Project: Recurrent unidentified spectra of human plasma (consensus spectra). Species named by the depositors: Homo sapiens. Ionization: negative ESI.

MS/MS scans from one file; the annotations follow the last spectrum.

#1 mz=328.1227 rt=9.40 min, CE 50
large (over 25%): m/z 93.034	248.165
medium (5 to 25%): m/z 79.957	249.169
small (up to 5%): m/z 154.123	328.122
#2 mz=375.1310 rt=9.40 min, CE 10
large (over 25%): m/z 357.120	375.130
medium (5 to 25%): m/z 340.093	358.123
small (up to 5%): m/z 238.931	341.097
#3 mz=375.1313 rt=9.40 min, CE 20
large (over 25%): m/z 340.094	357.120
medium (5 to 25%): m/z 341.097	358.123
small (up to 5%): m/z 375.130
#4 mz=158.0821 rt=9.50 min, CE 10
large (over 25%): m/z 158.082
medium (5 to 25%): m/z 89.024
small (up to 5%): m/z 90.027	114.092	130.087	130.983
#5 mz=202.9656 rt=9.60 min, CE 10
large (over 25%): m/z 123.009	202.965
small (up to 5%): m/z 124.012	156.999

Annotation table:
1 (328.1227): Likely formula C15H23NO5S ([M-H]-, ion C15H22NO5S-).
Peak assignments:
  328.122 C15H22NO5S- precursor
  248.165 C15H22NO2-
  93.034 C6H5O-
Candidates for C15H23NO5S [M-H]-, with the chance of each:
  CN(C)CC1CCCCC1(O)c1cccc(OS(=O)(=O)O)c1, p=18%
  CCCCCCCCNC(=O)c1ccc(OS(=O)(=O)O)cc1 (in silico), p=7%
  none of these, p=75%
2 (375.1310): Likely formula C17H20N4O6 ([M-H]-, ion C17H19N4O6-). Class: Polypeptides.
Peak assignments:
  375.130 C17H19N4O6- precursor
  357.120 C17H17N4O5-
  340.093 C17H14N3O5-
Candidates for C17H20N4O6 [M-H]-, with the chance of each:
  NC(CC(=O)O)C(=O)NCC(=O)NC(Cc1c[nH]c2ccccc12)C(=O)O, p=16%
  NC(CC(=O)O)C(=O)NC(Cc1c[nH]c2ccccc12)C(=O)NCC(=O)O, p=13%
  none of these, p=71%
3 (375.1313): Likely formula C17H20N4O6 ([M-H]-, ion C17H19N4O6-).
Peak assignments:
  375.130 C17H19N4O6- precursor
  357.120 C17H17N4O5-
  340.094 C17H14N3O5-
Candidates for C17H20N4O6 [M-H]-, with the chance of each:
  NC(CC(=O)O)C(=O)NCC(=O)NC(Cc1c[nH]c2ccccc12)C(=O)O, p=16%
  NC(CC(=O)O)C(=O)NC(Cc1c[nH]c2ccccc12)C(=O)NCC(=O)O, p=13%
  none of these, p=71%
4 (158.0821): Likely formula C7H13NO3 ([M-H]-, ion C7H12NO3-).
Peak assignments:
  158.082 C7H12NO3- precursor
  114.092 C6H12NO-
  89.024 C3H5O3-
5 (202.9656): Likely formula C6H4O6S ([M-H]-, ion C6H3O6S-). Class: Organic sulfuric acids and derivatives.
Candidates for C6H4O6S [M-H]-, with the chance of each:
  (3,6-dioxocyclohexa-1,4-dien-1-yl) hydrogen sulfate, O=C1C=CC(=O)C(OS(=O)(=O)O)=C1, p=40%
  2-hydroxy-3,6-dioxocyclohexa-1,4-diene-1-sulfonic acid, O=C1C=CC(=O)C(S(=O)(=O)O)=C1O, p=7%
  O=C1C=CC(OS(=O)(=O)O)=CC1=O (in silico), p=3%
  none of these, p=50%
